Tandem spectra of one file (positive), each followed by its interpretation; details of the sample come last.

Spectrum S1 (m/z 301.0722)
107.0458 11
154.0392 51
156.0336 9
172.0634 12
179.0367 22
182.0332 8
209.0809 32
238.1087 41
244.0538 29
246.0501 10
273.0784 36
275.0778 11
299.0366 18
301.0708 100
Ion C16H14ClN2O2+, likely [M+H]+ of C16H13ClN2O2; structure open. (p = 0.93). Retention time: 3.5 min.
Possible structures for C16H13ClN2O2 [M+H]+ (probability): CN1C(=O)CN=C(c2cccc(O)c2)c2cc(Cl)ccc21 0.17; CN1C(=O)CN=C(c2ccc(O)cc2)c2cc(Cl)ccc21 0.11; CN1C(=O)CN=C(c2ccccc2O)c2cc(Cl)ccc21 (in silico) 0.03; not listed 0.69
Peak formulas, by exact mass: 154.0392 = C11H6O+•; 179.0367 = C9H8ClN2+ (C7H6O2 lost); 209.0809 = C14H11NO+•; 238.1087 = C15H14N2O+•; 273.0784 = C15H14ClN2O+ (CO lost); 301.0708 = precursor

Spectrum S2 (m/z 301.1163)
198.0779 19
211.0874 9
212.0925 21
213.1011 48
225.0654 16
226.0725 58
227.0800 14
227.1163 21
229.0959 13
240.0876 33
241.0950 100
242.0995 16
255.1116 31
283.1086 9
The ion is C16H17N2O4+. (p = 0.91). Retention time: 3.7 min.
Peak formulas, by exact mass: 198.0779 = C12H10N2O+•; 212.0925 = C13H12N2O+•; 213.1011 = C13H13N2O+ (C3H4O3 lost); 225.0654 = C13H9N2O2+ (C3H8O2 lost); 226.0725 = C13H10N2O2+•; 227.0800 = C13H11N2O2+ (C3H6O2 lost); 227.1163 = C14H15N2O+ (C2H2O3 lost); 229.0959 = C13H13N2O2+ (C3H4O2 lost); 240.0876 = C14H12N2O2+•; 241.0950 = C14H13N2O2+ (C2H4O2 lost); 255.1116 = C15H15N2O2+ (CH2O2 lost)

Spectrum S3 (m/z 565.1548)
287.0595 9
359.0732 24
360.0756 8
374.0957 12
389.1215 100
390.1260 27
Ion C26H29O14+, likely [M+H]+ of C26H28O14; structure open. (p = 0.93). Retention time: 3.8 min.
Peak formulas, by exact mass: 287.0595 = C8H15O11+; 359.0732 = C18H15O8+; 374.0957 = C19H18O8+•; 389.1215 = C20H21O8+ (C6H8O6 lost)

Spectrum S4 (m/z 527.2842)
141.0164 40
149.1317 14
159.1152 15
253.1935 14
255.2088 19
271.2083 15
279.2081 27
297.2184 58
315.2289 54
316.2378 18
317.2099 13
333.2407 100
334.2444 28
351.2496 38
Ion C27H43O10+, likely [M+H]+ of C27H42O10; structure open. (p = 0.91). Retention time: 4.1 min.
Possible structures for C27H42O10 [M+H]+ (probability): CC12CC(=O)C3C(CCC4CC(OC5OC(C(=O)O)C(O)C(O)C5O)CCC43C)C1CCC2C(O)CO 0.08; CC12CCC(O)CC1CCC1C2CCC2(C)C1CCC2(O)C(=O)COC1OC(C(=O)O)C(O)C(O)C1O 0.04; not listed 0.88
Peak formulas, by exact mass: 141.0164 = C6H5O4+; 149.1317 = C11H17+; 159.1152 = C12H15+; 253.1935 = C19H25+; 255.2088 = C19H27+; 279.2081 = C21H27+; 297.2184 = C21H29O+; 315.2289 = C21H31O2+; 316.2378 = C21H32O2+•; 317.2099 = C20H29O3+; 333.2407 = C21H33O3+ (C6H10O7 lost); 351.2496 = C21H35O4+ (C6H8O6 lost)

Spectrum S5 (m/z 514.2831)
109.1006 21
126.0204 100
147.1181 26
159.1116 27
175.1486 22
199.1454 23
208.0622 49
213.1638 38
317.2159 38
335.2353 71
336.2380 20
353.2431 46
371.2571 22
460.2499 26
The ion is C26H44NO7S+. Class: Steroids and steroid derivatives. (p = 0.99). Retention time: 4.1 min.
Possible structures for C26H43NO7S [M+H]+ (probability): 7-oxo-taurodeoxycholate, CC(CCC(=O)NCCS(=O)(=O)O)C1CCC2C3C(=O)CC4CC(O)CCC4(C)C3CC(O)C12C 0.04; CC(CCC(=O)NCCS(=O)(=O)O)C1CCC2(O)C3C(=O)CC4CC(O)CCC4(C)C3CCC12C (in silico) 0.03; CC(CCC(=O)NCCS(=O)(=O)O)C1CCC2C3C(O)C(O)C4CC(=O)CCC4(C)C3CCC12C (in silico) 0.03; not listed 0.90
Peak formulas, by exact mass: 109.1006 = C8H13+; 126.0204 = C2H8NO3S+; 147.1181 = C8H19S+; 199.1454 = C15H19+; 208.0622 = C7H14NO4S+; 335.2353 = C24H31O+ (C2H13NO6S lost); 353.2431 = C24H33O2+ (C2H11NO5S lost); 460.2499 = C26H38NO4S+ (3 H2O lost)

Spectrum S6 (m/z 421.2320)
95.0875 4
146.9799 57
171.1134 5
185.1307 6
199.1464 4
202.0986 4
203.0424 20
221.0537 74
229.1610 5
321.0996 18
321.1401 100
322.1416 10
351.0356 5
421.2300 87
The ion is C18H39NaO7P+. (p = 1.00). Retention time: 4.4 min.
Peak formulas, by exact mass: 146.9799 = C2H5NaO4P+; 185.1307 = C14H17+; 199.1464 = C15H19+; 203.0424 = C6H13NaO4P+; 221.0537 = C6H15NaO5P+; 321.1401 = C12H27NaO6P+ (C6H12O lost); 421.2300 = precursor

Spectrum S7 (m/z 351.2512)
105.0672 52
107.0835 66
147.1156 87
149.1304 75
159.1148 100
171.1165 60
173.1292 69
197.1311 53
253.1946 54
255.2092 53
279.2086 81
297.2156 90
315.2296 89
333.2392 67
Ion C21H35O4+, likely [M+H]+ of C21H34O4; structure open. (p = 0.92). Retention time: 4.4 min.
Possible structures for C21H34O4 [M+H]+ (probability): 3alpha,20alpha,21-Trihydroxy-5beta-pregnane-11-one, CC12CC(=O)C3C(CCC4CC(O)CCC43C)C1CCC2C(O)CO 0.30; Pregnanetriolone, CC(O)C1(O)CCC2C3CCC4CC(O)CCC4(C)C3C(=O)CC21C 0.07; not listed 0.63
Peak formulas, by exact mass: 147.1156 = C11H15+; 149.1304 = C11H17+; 159.1148 = C12H15+ (C9H20O4 lost); 171.1165 = C13H15+ (C8H20O4 lost); 253.1946 = C19H25+ (C2H10O4 lost); 255.2092 = C19H27+ (C2H8O4 lost); 279.2086 = C21H27+ (H8O4 lost); 315.2296 = C21H31O2+ (2 H2O lost); 333.2392 = C21H33O3+ (H2O lost)

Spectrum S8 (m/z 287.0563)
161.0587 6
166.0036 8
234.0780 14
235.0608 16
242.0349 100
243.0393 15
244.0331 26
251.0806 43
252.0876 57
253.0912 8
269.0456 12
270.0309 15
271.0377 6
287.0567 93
The ion is C15H12ClN2O2+. (p = 0.99). Retention time: 4.4 min.
Peak formulas, by exact mass: 161.0587 = C10H9O2+ (C5H3ClN2 lost); 166.0036 = C8H5ClNO+ (C7H7NO lost); 234.0780 = C15H10N2O+•; 242.0349 = C14H9ClNO+ (CH3NO lost); 251.0806 = C15H11N2O2+ (HCl lost); 252.0876 = C15H12N2O2+•; 269.0456 = C15H10ClN2O+ (H2O lost); 270.0309 = C15H9ClNO2+ (NH3 lost); 287.0567 = precursor

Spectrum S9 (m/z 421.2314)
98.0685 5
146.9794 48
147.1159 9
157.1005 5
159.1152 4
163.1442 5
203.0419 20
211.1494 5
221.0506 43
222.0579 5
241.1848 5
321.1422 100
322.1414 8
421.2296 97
Ion C18H39NaO7P+, likely [M+Na]+ of C18H39O7P; structure open. (p = 0.92). Retention time: 5.1 min.
Possible structures for C18H39O7P [M+Na]+ (probability): Tri(butoxyethyl)phosphate, CCCCOCCOP(=O)(OCCOCCCC)OCCOCCCC 0.16; not listed 0.84
Peak formulas, by exact mass: 147.1159 = C11H15+; 157.1005 = C12H13+; 159.1152 = C12H15+; 203.0419 = C6H13NaO4P+; 321.1422 = C12H27NaO6P+ (C6H12O lost); 421.2296 = precursor

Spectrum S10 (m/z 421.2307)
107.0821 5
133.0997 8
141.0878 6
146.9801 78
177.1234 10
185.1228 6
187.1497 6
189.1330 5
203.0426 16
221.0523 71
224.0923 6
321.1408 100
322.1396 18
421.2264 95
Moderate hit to Tri(butoxyethyl)phosphate, CCCCOCCOP(=O)(OCCOCCCC)OCCOCCCC; C18H39O7P as [M+Na]+. The formula is firmer than the structure. Retention time: 5.1 min.
Peak formulas, by exact mass: 141.0878 = C6H14NaO2+; 146.9801 = C2H5NaO4P+; 203.0426 = C6H13NaO4P+; 221.0523 = C6H15NaO5P+; 321.1408 = C12H27NaO6P+ (C6H12O lost); 421.2264 = precursor

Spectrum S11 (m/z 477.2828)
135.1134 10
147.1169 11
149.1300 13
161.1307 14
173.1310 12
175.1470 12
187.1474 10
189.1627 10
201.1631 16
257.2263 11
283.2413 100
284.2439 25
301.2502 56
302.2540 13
Tentative composition C27H41O7+. Class: Steroids and steroid derivatives. (p = 0.72). Retention time: 5.2 min.
Peak formulas, by exact mass: 161.1307 = C12H17+; 173.1310 = C13H17+; 175.1470 = C13H19+; 187.1474 = C14H19+; 189.1627 = C14H21+; 201.1631 = C15H21+; 283.2413 = C21H31+ (C6H10O7 lost); 301.2502 = C21H33O+ (C6H8O6 lost)

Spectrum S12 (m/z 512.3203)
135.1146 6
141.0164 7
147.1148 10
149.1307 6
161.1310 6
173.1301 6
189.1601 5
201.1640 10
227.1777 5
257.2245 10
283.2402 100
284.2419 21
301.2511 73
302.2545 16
Ion C27H46NO8+, likely [M+NH4]+ of C27H42O8; structure open. Class: Steroids and steroid derivatives. (p = 0.96). Retention time: 5.2 min.
Possible structures for C27H42O8 [M+NH4]+ (probability): CC(=O)C1CCC2C3CCC4CC(OC5OC(C(=O)O)C(O)C(O)C5O)CCC4(C)C3CCC12C (in silico) 0.19; not listed 0.81
Peak formulas, by exact mass: 141.0164 = C6H5O4+; 147.1148 = C11H15+; 149.1307 = C11H17+; 161.1310 = C12H17+; 173.1301 = C13H17+; 227.1777 = C17H23+; 257.2245 = C19H29+; 283.2402 = C21H31+; 301.2511 = C21H33O+

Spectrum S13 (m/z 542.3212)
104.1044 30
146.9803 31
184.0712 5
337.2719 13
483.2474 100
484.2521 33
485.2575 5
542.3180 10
Ion C26H50NNaO7P+, likely [M+Na]+ of C26H50NO7P; structure open. (p = 0.99). Retention time: 5.7 min.
Peak formulas, by exact mass: 146.9803 = C2H5NaO4P+; 337.2719 = C21H37O3+; 483.2474 = C23H41NaO7P+ (C3H9N lost); 542.3180 = precursor

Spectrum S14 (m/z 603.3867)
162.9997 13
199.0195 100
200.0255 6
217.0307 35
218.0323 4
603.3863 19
Ion C33H56NaO8+, likely [M+Na]+ of C33H56O8; structure open. Class: Steroids and steroid derivatives. (p = 0.90). Retention time: 6.3 min.
Peak formulas, by exact mass: 162.9997 = C6H4NaO4+; 199.0195 = C6H8NaO6+; 217.0307 = C6H10NaO7+; 603.3863 = precursor

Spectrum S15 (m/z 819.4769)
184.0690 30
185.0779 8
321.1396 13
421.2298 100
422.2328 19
The ion is C36H78NaO14P2+. (p = 0.97). Retention time: 6.6 min.

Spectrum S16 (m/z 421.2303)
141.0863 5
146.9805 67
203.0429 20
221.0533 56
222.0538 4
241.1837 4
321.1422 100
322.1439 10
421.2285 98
The ion is C18H39NaO7P+. (p = 1.00). Retention time: 6.7 min.
Peak formulas, by exact mass: 146.9805 = C2H5NaO4P+; 203.0429 = C6H13NaO4P+; 221.0533 = C6H15NaO5P+; 321.1422 = C12H27NaO6P+ (C6H12O lost); 421.2285 = precursor

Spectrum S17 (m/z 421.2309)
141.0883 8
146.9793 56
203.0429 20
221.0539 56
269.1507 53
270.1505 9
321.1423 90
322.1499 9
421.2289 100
Level 2: Tri(butoxyethyl)phosphate | C18H39O7P | [M+Na]+ | O(CCCC)CCOP(=O)(OCCOCCCC)OCCOCCCC Stereochemistry is not determined. Retention time: 7.2 min.
Peak formulas, by exact mass: 141.0883 = C6H14NaO2+; 203.0429 = C6H13NaO4P+; 221.0539 = C6H15NaO5P+; 321.1423 = C12H27NaO6P+ (C6H12O lost); 421.2289 = precursor

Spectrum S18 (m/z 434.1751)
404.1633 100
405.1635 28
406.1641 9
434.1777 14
No annotation. Retention time: 7.2 min.

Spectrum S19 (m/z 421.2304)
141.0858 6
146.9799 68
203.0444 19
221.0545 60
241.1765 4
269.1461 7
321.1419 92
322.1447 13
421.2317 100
Ion C18H39NaO7P+, likely [M+Na]+ of C18H39O7P; structure open. (p = 0.98). Retention time: 7.2 min.
Possible structures for C18H39O7P [M+Na]+ (probability): Tri(butoxyethyl)phosphate, CCCCOCCOP(=O)(OCCOCCCC)OCCOCCCC 0.17; not listed 0.83
Peak formulas, by exact mass: 146.9799 = C2H5NaO4P+; 321.1419 = C12H27NaO6P+ (C6H12O lost); 421.2317 = precursor

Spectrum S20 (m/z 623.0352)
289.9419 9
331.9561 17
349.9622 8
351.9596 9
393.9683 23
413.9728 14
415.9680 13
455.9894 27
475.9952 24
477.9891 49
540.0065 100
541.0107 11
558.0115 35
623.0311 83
No confident match or formula. Retention time: 7.3 min.

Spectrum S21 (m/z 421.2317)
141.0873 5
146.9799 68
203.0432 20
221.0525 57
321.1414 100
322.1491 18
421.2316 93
The ion is C18H39NaO7P+. (p = 1.00). Retention time: 7.7 min.
Peak formulas, by exact mass: 141.0873 = C6H14NaO2+; 146.9799 = C2H5NaO4P+; 203.0432 = C6H13NaO4P+; 221.0525 = C6H15NaO5P+; 321.1414 = C12H27NaO6P+ (C6H12O lost); 421.2316 = precursor

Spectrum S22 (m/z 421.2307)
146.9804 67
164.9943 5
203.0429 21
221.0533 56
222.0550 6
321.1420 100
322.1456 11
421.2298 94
The ion is C18H39NaO7P+. (p = 1.00). Retention time: 7.7 min.
Peak formulas, by exact mass: 146.9804 = C2H5NaO4P+; 203.0429 = C6H13NaO4P+; 221.0533 = C6H15NaO5P+; 321.1420 = C12H27NaO6P+ (C6H12O lost); 421.2298 = precursor

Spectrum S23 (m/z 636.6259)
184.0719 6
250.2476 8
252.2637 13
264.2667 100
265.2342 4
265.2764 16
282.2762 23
Lipid: Cer 18:1;O2/23:0 (C41H81NO3, [M+H]+). Retention time: 7.8 min.
Peak formulas, by exact mass: 264.2667 = C18H34N+; 282.2762 = C18H36NO+

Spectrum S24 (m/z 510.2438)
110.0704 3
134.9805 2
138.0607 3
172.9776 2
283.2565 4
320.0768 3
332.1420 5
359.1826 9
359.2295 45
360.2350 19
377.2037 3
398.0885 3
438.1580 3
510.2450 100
Not annotated. Retention time: 8.0 min.

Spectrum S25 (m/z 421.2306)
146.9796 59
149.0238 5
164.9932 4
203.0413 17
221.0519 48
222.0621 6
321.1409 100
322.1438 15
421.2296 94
The ion is C18H39NaO7P+. Class: Organic phosphoric acids and derivatives. (p = 1.00). Retention time: 8.2 min.
Peak formulas, by exact mass: 146.9796 = C2H5NaO4P+; 221.0519 = C6H15NaO5P+; 321.1409 = C12H27NaO6P+ (C6H12O lost); 421.2296 = precursor

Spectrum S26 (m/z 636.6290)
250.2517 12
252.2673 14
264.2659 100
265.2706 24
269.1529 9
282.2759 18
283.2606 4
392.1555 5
ceramide; Cer 18:1;O2/23:0; C41H81NO3; [M+H]+. Retention time: 8.4 min.
Peak formulas, by exact mass: 250.2517 = C17H32N+; 252.2673 = C17H34N+; 264.2659 = C18H34N+; 282.2759 = C18H36NO+; 283.2606 = C18H35O2+

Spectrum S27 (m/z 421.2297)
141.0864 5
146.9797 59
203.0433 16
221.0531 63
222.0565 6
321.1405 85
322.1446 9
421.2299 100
The ion is C18H39NaO7P+. (p = 1.00). Retention time: 8.6 min.
Peak formulas, by exact mass: 146.9797 = C2H5NaO4P+; 203.0433 = C6H13NaO4P+; 221.0531 = C6H15NaO5P+; 321.1405 = C12H27NaO6P+ (C6H12O lost); 421.2299 = precursor

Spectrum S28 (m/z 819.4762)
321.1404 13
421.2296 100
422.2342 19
The ion is C36H78NaO14P2+. Class: Organic phosphoric acids and derivatives. (p = 0.97). Retention time: 9.3 min.
Peak formulas, by exact mass: 321.1404 = C12H27NaO6P+

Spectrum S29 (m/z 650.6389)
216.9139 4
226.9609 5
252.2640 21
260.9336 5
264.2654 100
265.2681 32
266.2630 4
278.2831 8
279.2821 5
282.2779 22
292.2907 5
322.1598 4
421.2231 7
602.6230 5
Fragments are those of a ceramide. Mass fits Cer 18:1;O2/24:0, C42H83NO3, as [M+H]+. Retention time: 9.5 min.
Peak formulas, by exact mass: 264.2654 = C18H34N+; 278.2831 = C19H36N+; 282.2779 = C18H36NO+

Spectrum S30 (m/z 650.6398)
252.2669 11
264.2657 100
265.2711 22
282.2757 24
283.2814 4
Head-group and chain ions give ceramide: Cer 18:1;O2/24:0, C42H83NO3, [M+H]+. Retention time: 9.6 min.
Peak formulas, by exact mass: 252.2669 = C17H34N+; 264.2657 = C18H34N+; 282.2757 = C18H36NO+

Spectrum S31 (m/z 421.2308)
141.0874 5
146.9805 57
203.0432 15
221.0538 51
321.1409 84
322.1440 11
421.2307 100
The ion is C18H39NaO7P+. (p = 1.00). Retention time: 9.7 min.
Peak formulas, by exact mass: 141.0874 = C6H14NaO2+; 146.9805 = C2H5NaO4P+; 203.0432 = C6H13NaO4P+; 221.0538 = C6H15NaO5P+; 321.1409 = C12H27NaO6P+ (C6H12O lost); 421.2307 = precursor

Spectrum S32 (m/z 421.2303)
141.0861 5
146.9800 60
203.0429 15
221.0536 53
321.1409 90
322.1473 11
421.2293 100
The ion is C18H39NaO7P+. (p = 1.00). Retention time: 9.7 min.
Peak formulas, by exact mass: 146.9800 = C2H5NaO4P+; 203.0429 = C6H13NaO4P+; 221.0536 = C6H15NaO5P+; 321.1409 = C12H27NaO6P+ (C6H12O lost); 421.2293 = precursor

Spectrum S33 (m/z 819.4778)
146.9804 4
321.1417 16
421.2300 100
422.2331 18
The ion is C36H78NaO14P2+. (p = 0.99). Retention time: 9.8 min.

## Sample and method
Source given for the study: animalia
Mass spectrometer: maXis
Preparation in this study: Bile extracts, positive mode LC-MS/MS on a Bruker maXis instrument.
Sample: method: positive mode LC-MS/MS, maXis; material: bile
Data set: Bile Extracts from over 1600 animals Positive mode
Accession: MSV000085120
